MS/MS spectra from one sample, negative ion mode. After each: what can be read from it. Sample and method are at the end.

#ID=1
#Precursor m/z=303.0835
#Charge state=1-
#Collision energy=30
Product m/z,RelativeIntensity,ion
73.030,208,C3H5O2-
85.029,207,C4H5O2-
86.025,139,C3H4NO2-
87.009,1000,C3H3O3-
103.040,87,C4H7O3-
104.035,156,C3H6NO3- (C8H9NO5 lost)
115.003,84,C4H3O4- (C7H12N2O4 lost)
117.019,406,C4H5O4- (C7H10N2O4 lost)
126.020,194,C5H4NO3- (C6H11NO5 lost)
128.035,330,C5H6NO3- (C6H9NO5 lost)
129.019,148,C5H5O4- (C6H10N2O4 lost)
147.030,804,C5H7O5- (C6H8N2O3 lost)
154.051,119,C7H8NO3- (C4H7NO5 lost)
156.030,126,C6H6NO4- (C5H9NO4 lost)
156.999,113,C2H5O8- (C9H10N2 lost)
172.061,97,C7H10NO4- (C4H5NO4 lost)
175.025,235,C6H7O6- (C5H8N2O2 lost)
197.094,160,C9H13N2O3- (C2H2O5 lost)
198.041,107,C8H8NO5- (C3H7NO3 lost)
216.051,121,C8H10NO6- (C3H5NO2 lost)
241.082,189,C10H13N2O5- (CH2O3 lost)
303.080,280,C11H15N2O8- precursor
END
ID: Composition C11H15N2O8-; not identified further. Retention 55 s.

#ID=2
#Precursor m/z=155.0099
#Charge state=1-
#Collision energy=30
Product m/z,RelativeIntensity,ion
111.020,1000,C4H3N2O2- (CO2 lost)
END
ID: Likely formula C5H4N2O4 ([M-H]-, ion C5H3N2O4-). Retention 51 s.
Chance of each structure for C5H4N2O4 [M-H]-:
- Orotic acid, O=C(O)c1cc(O)nc(O)n1 (0.36)
- something else (0.64)

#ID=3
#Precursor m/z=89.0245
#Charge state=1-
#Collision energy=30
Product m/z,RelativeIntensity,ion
52.895,16,
59.014,20,C2H3O2- (CH2O lost)
60.993,362,CHO3- (C2H4 lost)
71.014,44,C3H3O2- (H2O lost)
89.024,1000,C3H5O3- precursor
END
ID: Likely formula C3H6O3 ([M-H]-, ion C3H5O3-). Retention 1 s.
Chance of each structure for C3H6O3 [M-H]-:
- Lactic acid, CC(O)C(=O)O (0.18)
- Dihydroxyacetone, O=C(CO)CO (0.14)
- oxetane-2,2-diol, OC1(O)CCO1 (0.09)
- 3-hydroxypropionic acid, O=C(O)CCO (0.07)
- prop-2-ene-1,1,1-triol, C=CC(O)(O)O (0.06)
- something else (0.46)

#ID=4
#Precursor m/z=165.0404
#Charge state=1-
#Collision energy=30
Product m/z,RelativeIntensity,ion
59.014,94,C2H3O2- (C3H6O4 lost)
72.993,47,C2HO3- (C3H8O3 lost)
75.009,949,C2H3O3- (C3H6O3 lost)
87.009,66,C3H3O3- (C2H6O3 lost)
99.009,39,C4H3O3- (CH6O3 lost)
129.019,129,C5H5O4- (2 H2O lost)
147.030,158,C5H7O5- (H2O lost)
165.040,1000,C5H9O6- precursor
END
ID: Composition C5H9O6-; not identified further. Class: Organooxygen compounds. Retention 48 s.

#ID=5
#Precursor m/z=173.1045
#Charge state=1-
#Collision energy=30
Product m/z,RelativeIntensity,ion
131.082,1000,C5H11N2O2- (CH2N2 lost)
156.078,42,C6H10N3O2- (NH3 lost)
173.104,107,C6H13N4O2- precursor
END
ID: [M-H]- of C6H14N4O2: Arginine, NC(N)=NCCCC(N)C(=O)O. Class: Carboxylic acids and derivatives. Retention 44 s.
Chance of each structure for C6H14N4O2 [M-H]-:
- Arginine, NC(N)=NCCCC(N)C(=O)O (0.92)
- something else (0.08)

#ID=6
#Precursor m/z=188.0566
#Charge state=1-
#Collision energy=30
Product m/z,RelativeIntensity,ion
58.030,99,C2H4NO- (C5H6O4 lost)
59.014,253,C2H3O2- (C5H7NO3 lost)
71.014,106,C3H3O2- (C4H7NO3 lost)
73.029,196,C3H5O2- (C4H5NO3 lost)
82.066,162,C5H8N- (C2H2O5 lost)
98.025,156,C4H4NO2- (C3H6O3 lost)
100.077,149,C5H10NO- (C2O4 lost)
102.056,769,C4H8NO2- (C3H2O3 lost)
103.051,875,
114.056,136,C5H8NO2- (C2H2O3 lost)
115.004,201,C4H3O4- (C3H7NO lost)
116.072,128,C5H10NO2- (C2O3 lost)
126.056,136,C6H8NO2- (CH2O3 lost)
128.035,980,C5H6NO3- (C2H4O2 lost)
142.051,240,C6H8NO3- (CH2O2 lost)
144.066,561,C6H10NO3- (CO2 lost)
145.062,833,
145.098,149,
146.046,1000,C5H8NO4- (C2H2O lost)
146.057,152,
170.046,191,C7H8NO4- (H2O lost)
188.056,746,C7H10NO5- precursor
END
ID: Composition C7H10NO5-; not identified further. Retention 50 s.

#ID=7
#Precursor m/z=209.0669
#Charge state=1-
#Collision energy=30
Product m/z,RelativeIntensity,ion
57.035,105,C3H5O- (C4H8O6 lost)
59.014,249,C2H3O2- (C5H10O5 lost)
71.014,121,C3H3O2- (C4H10O5 lost)
73.030,41,C3H5O2- (C4H8O5 lost)
75.009,144,C2H3O3- (C5H10O4 lost)
80.965,52,
83.014,44,C4H3O2- (C3H10O5 lost)
84.022,27,
85.029,410,C4H5O2- (C3H8O5 lost)
87.009,345,C3H3O3- (C4H10O4 lost)
89.024,165,C3H5O3- (C4H8O4 lost)
94.030,60,
99.009,51,C4H3O3- (C3H10O4 lost)
101.024,44,C4H5O3- (C3H8O4 lost)
111.009,50,C5H3O3- (C2H10O4 lost)
120.996,53,
124.007,77,
129.019,404,C5H5O4- (C2H8O3 lost)
141.019,35,C6H5O4- (CH8O3 lost)
159.030,93,C6H7O5- (CH6O2 lost)
191.056,51,C7H11O6- (H2O lost)
209.067,1000,C7H13O7- precursor
END
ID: Composition C7H13O7-; not identified further. Retention 50 s.

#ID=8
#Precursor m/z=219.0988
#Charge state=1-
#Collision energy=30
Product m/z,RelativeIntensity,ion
59.014,198,C2H3O2- (C6H12N2O3 lost)
74.025,241,C2H4NO2- (C6H11NO3 lost)
87.056,123,C3H7N2O- (C5H8O4 lost)
89.024,56,C3H5O3- (C5H10N2O2 lost)
100.040,91,C4H6NO2- (C4H9NO3 lost)
101.024,86,C4H5O3- (C4H10N2O2 lost)
102.056,64,C4H8NO2- (C4H7NO3 lost)
104.035,50,C3H6NO3- (C5H9NO2 lost)
118.051,63,C4H8NO3- (C4H7NO2 lost)
119.035,49,C4H7O4- (C4H8N2O lost)
128.035,79,C5H6NO3- (C3H9NO2 lost)
131.046,1000,C4H7N2O3- (C4H8O2 lost)
145.062,147,C5H9N2O3- (C3H6O2 lost)
146.046,303,C5H8NO4- (C3H7NO lost)
157.061,49,C6H9N2O3- (C2H6O2 lost)
175.072,278,C6H11N2O4- (C2H4O lost)
219.099,221,C8H15N2O5- precursor
END
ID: Composition C8H15N2O5-; not identified further. Class: Carboxylic acids and derivatives. Retention 48 s.

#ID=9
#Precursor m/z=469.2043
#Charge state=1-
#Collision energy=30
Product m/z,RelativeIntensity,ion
59.014,44,C2H3O2-
71.014,32,C3H3O2-
100.040,51,C4H6NO2-
101.024,31,C4H5O3-
123.033,68,C6H5NO2-•
124.040,68,C6H6NO2-
125.024,69,C6H5O3-
126.056,282,C6H8NO2-
143.083,148,C6H11N2O2-
144.067,31,C6H10NO3-
145.098,291,C6H13N2O2-
187.109,292,C8H15N2O3-
192.103,121,C11H14NO2-
201.124,55,C9H17N2O3-
207.114,32,C11H15N2O2-
211.109,34,C10H15N2O3-
229.119,616,C10H17N2O4-
235.109,59,C12H15N2O3-
253.119,343,C12H17N2O4-
271.130,272,C12H19N2O5- (C6H14O7 lost)
289.141,340,C12H21N2O6- (C6H12O6 lost)
469.204,1000,C18H33N2O12- precursor
END
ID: Composition C18H33N2O12-; not identified further. Retention 42 s.

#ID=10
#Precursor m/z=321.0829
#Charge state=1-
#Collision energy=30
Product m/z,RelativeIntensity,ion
59.014,53,C2H3O2-
71.014,76,C3H3O2-
73.029,128,C3H5O2-
85.029,235,C4H5O2-
87.009,1000,C3H3O3-
97.029,187,C5H5O2-
103.040,115,C4H7O3-
113.024,84,C5H5O3-
115.004,121,C4H3O4-
157.014,94,C6H5O5- (C6H12O5 lost)
175.025,638,C6H7O6- (C6H10O4 lost)
217.035,219,C8H9O7- (C4H8O3 lost)
303.072,156,C12H15O9- (H2O lost)
321.084,94,C12H17O10- precursor
END
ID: Likely formula C12H18O10 ([M-H]-, ion C12H17O10-). Retention 52 s.
Chance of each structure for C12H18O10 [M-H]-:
- Lepidimoic acid, CC1OC(O)C(OC2OC(C(=O)O)=CC(O)C2O)C(O)C1O (0.18)
- CC(O)C(O)C(O)C(C=O)OC1OC(C(=O)O)=CC(O)C1O (0.06)
- CC(O)C1OC(O)C(OC2OC(C(=O)O)=CC(O)C2O)C1O (0.06)
- O=C1OC(C(O)CO)C(O)=C1OC1OC(CO)C(O)CC1O (0.03)
- something else (0.67)

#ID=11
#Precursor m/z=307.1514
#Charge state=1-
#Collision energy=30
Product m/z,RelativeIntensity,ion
101.024,78,C4H5O3-
145.098,1000,C6H13N2O2- (C6H10O5 lost)
217.119,211,C9H17N2O4- (C3H6O3 lost)
307.151,110,C12H23N2O7- precursor
END
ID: Composition C12H23N2O7-; not identified further. Class: Carboxylic acids and derivatives. Retention 43 s.

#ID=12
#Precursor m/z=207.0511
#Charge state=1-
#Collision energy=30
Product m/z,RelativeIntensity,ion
59.014,7,C2H3O2- (C5H8O5 lost)
71.014,11,C3H3O2- (C4H8O5 lost)
72.993,13,C2HO3- (C5H10O4 lost)
73.030,7,C3H5O2- (C4H6O5 lost)
85.030,35,C4H5O2- (C3H6O5 lost)
87.009,34,C3H3O3- (C4H8O4 lost)
99.009,17,C4H3O3- (C3H8O4 lost)
99.045,6,C5H7O2- (C2H4O5 lost)
101.024,24,C4H5O3- (C3H6O4 lost)
109.029,33,C6H5O2- (CH6O5 lost)
117.019,13,C4H5O4- (C3H6O3 lost)
120.996,14,
124.007,8,
125.024,5,C6H5O3- (CH6O4 lost)
127.040,27,C6H7O3- (CH4O4 lost)
129.019,45,C5H5O4- (C2H6O3 lost)
131.046,8,
132.030,14,
139.007,10,
147.030,10,C5H7O5- (C2H4O2 lost)
189.040,10,C7H9O6- (H2O lost)
207.051,1000,C7H11O7- precursor
END
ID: Composition C7H11O7-; not identified further. Retention 48 s.

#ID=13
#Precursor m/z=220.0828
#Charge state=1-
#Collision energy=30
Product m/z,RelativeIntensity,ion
59.014,1000,C2H3O2- (C6H11NO4 lost)
67.959,101,
71.014,217,C3H3O2- (C5H11NO4 lost)
72.993,103,C2HO3- (C6H13NO3 lost)
80.965,118,
85.029,232,C4H5O2- (C4H9NO4 lost)
87.009,319,C3H3O3- (C5H11NO3 lost)
88.040,68,C3H6NO2- (C5H8O4 lost)
89.024,287,C3H5O3- (C5H9NO3 lost)
100.040,483,C4H6NO2- (C4H8O4 lost)
101.024,364,C4H5O3- (C4H9NO3 lost)
112.052,113,
119.035,189,C4H7O4- (C4H7NO2 lost)
129.019,196,C5H5O4- (C3H9NO2 lost)
131.035,71,C5H7O4- (C3H7NO2 lost)
140.035,224,C6H6NO3- (C2H8O3 lost)
141.019,98,C6H5O4- (C2H9NO2 lost)
146.046,63,C5H8NO4- (C3H6O2 lost)
147.030,103,C5H7O5- (C3H7NO lost)
174.077,75,C7H12NO4- (CH2O2 lost)
202.072,87,C8H12NO5- (H2O lost)
220.083,254,C8H14NO6- precursor
END
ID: Composition C8H14NO6-; not identified further. This ion alone may not settle the call. Retention 51 s.

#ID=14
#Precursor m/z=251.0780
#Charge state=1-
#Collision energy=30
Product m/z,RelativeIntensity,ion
59.014,81,C2H3O2- (C8H8N4O2 lost)
61.988,37,
71.014,79,C3H3O2- (C7H8N4O2 lost)
72.993,80,C2HO3- (C8H10N4O lost)
75.009,47,C2H3O3- (C8H8N4O lost)
85.029,40,C4H5O2- (C6H6N4O2 lost)
87.009,156,C3H3O3- (C7H8N4O lost)
89.024,121,C3H5O3- (C7H6N4O lost)
101.024,52,C4H5O3- (C6H6N4O lost)
113.024,66,C5H5O3- (C5H6N4O lost)
127.040,34,C6H7O3- (C4H4N4O lost)
131.035,56,C5H7O4- (C5H4N4 lost)
135.031,648,C5H3N4O- (C5H8O3 lost)
143.035,94,C6H7O4- (C4H4N4 lost)
161.046,168,C7H5N4O- (C3H6O3 lost)
163.044,33,
177.040,52,
191.057,38,C8H7N4O2- (C2H4O2 lost)
208.073,82,C9H10N3O3- (HNCO lost)
210.124,108,
233.066,38,
251.078,1000,C10H11N4O4- precursor
END
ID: Composition C10H11N4O4-; not identified further. Retention 55 s.

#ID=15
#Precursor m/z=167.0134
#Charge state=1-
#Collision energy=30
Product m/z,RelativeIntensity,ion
79.957,54,
80.965,284,HO3S- (C3H6N2O lost)
124.007,1000,C2H6NO3S- (HNCO lost)
167.013,517,C3H7N2O4S- precursor
END
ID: Level 4: C3H8N2O4S | [M-H]-. Retention 47 s.

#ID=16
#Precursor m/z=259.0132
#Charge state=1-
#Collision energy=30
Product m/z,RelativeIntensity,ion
96.960,789,HO4S- (C6H10O5 lost)
168.981,55,C3H5O6S- (C3H6O3 lost)
259.013,1000,C6H11O9S- precursor
END
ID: Composition C6H11O9S-; not identified further. Retention 46 s.

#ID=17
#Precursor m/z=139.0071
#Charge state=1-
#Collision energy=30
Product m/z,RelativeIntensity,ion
79.957,282,
80.965,77,HO3S- (C3H6O lost)
94.981,127,CH3O3S- (C2H4O lost)
95.061,47,
136.991,22,
139.007,1000,C3H7O4S- precursor
END
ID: Likely formula C3H8O4S ([M-H]-, ion C3H7O4S-). Retention 53 s.
Chance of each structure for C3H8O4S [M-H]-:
- 2-hydroxypropane-1-sulfonic acid, CC(O)CS(=O)(=O)O (0.08)
- 3-hydroxypropane-1-sulfonic acid, O=S(=O)(O)CCCO (0.06)
- something else (0.86)

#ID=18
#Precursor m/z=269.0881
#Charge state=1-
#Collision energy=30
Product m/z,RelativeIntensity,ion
89.024,1000,C3H5O3- (C6H12O6 lost)
END
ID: Composition C9H17O9-; not identified further. Retention 53 s.

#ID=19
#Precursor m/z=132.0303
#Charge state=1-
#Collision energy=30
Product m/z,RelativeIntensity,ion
71.014,119,C3H3O2- (CH3NO2 lost)
88.040,1000,C3H6NO2- (CO2 lost)
114.020,46,C4H4NO3- (H2O lost)
115.004,278,C4H3O4- (NH3 lost)
132.030,371,C4H6NO4- precursor
END
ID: Composition C4H6NO4-; not identified further. Class: Carboxylic acids and derivatives. Retention 46 s.

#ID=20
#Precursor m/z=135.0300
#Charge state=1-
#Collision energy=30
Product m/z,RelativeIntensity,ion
68.017,66,
72.993,110,C2HO3- (C2H6O2 lost)
75.009,1000,C2H3O3- (C2H4O2 lost)
87.009,91,C3H3O3- (CH4O2 lost)
89.025,118,C3H5O3- (CH2O2 lost)
135.030,628,C4H7O5- precursor
END
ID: Composition C4H7O5-; not identified further. Class: Organooxygen compounds. Retention 49 s.

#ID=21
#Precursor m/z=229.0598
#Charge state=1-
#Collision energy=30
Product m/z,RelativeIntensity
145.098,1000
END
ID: Not annotated. Retention 44 s.

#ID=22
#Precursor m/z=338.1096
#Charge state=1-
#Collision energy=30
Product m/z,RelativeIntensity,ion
73.030,166,C3H5O2-
117.019,1000,C4H5O4-
END
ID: Best ion formula, uncertain: C12H20NO10-. Retention 54 s.

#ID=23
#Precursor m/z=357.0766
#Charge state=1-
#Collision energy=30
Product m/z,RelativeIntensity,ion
75.008,14,C2H3O3-
79.957,165,
87.008,14,C3H3O3-
89.024,15,C3H5O3-
96.960,14,HO4S-
106.042,24,C7H6O-•
107.050,51,C7H7O-
114.056,50,C5H8NO2-
117.019,21,C4H5O4-
128.035,23,C5H6NO3-
134.061,19,C8H8NO-
171.078,36,C7H11N2O3- (C7H6O4S lost)
185.999,47,C7H6O4S-•
214.018,78,C8H8NO4S- (C6H9NO3 lost)
217.988,16,
233.129,69,C13H17N2O2- (CO5S lost)
260.024,39,C9H10NO6S- (C5H7NO lost)
277.119,138,C14H17N2O4- (SO3 lost)
313.086,41,C13H17N2O5S- (CO2 lost)
339.065,15,C14H15N2O6S- (H2O lost)
339.131,16,
357.075,1000,C14H17N2O7S- precursor
END
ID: Likely formula C14H18N2O7S ([M-H]-, ion C14H17N2O7S-). Class: Carboxylic acids and derivatives. Retention 53 s.
Chance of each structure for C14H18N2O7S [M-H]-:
- NC(Cc1ccc(OS(=O)(=O)O)cc1)C(=O)N1CCCC1C(=O)O (in silico) (0.19)
- something else (0.81)

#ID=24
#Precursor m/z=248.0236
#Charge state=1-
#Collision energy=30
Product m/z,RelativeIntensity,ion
72.993,71,C2HO3- (C6H9NO3S lost)
82.066,45,C5H8N- (C3H2O6S lost)
86.024,49,C3H4NO2- (C5H6O4S lost)
87.009,102,C3H3O3- (C5H7NO3S lost)
89.024,48,C3H5O3- (C5H5NO3S lost)
96.960,483,HO4S- (C8H9NO2 lost)
98.061,49,C5H8NO- (C3H2O5S lost)
100.040,59,C4H6NO2- (C4H4O4S lost)
110.025,70,C5H4NO2- (C3H6O4S lost)
113.036,67,
116.071,93,C5H10NO2- (C3O4S lost)
126.056,157,C6H8NO2- (C2H2O4S lost)
129.019,50,C5H5O4- (C3H5NO2S lost)
147.030,115,C5H7O5- (C3H3NOS lost)
150.056,220,C8H8NO2- (H2O4S lost)
166.051,106,C8H8NO3- (H2O3S lost)
168.067,860,C8H10NO3- (SO3 lost)
174.041,81,C6H8NO5- (C2H2OS lost)
180.067,82,
198.041,53,C8H8NO5- (H2OS lost)
216.051,51,C8H10NO6- (S lost)
248.023,1000,C8H10NO6S- precursor
END
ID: Best ion formula, uncertain: C8H10NO6S-. Retention 55 s.

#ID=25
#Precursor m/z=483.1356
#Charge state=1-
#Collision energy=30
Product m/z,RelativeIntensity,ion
59.014,185,C2H3O2-
69.035,66,C4H5O-
71.014,253,C3H3O2-
85.029,485,C4H5O2-
87.009,633,C3H3O3-
89.024,189,C3H5O3-
95.014,82,C5H3O2-
97.029,435,C5H5O2-
99.009,53,C4H3O3-
101.024,127,C4H5O3-
113.024,315,C5H5O3-
115.004,101,C4H3O4-
115.040,64,C5H7O3-
125.024,78,C6H5O3-
127.040,68,C6H7O3-
157.014,216,C6H5O5-
175.025,128,C6H7O6-
217.035,568,C8H9O7-
421.099,346,C16H21O13- (C2H6O2 lost)
447.114,152,C18H23O13- (2 H2O lost)
465.125,814,C18H25O14- (H2O lost)
483.135,1000,C18H27O15- precursor
END
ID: Likely formula C18H28O15 ([M-H]-, ion C18H27O15-). Class: Organooxygen compounds. Retention 51 s.

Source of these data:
Mass spectrometer: Thermo Scientific Q Exactive Plus
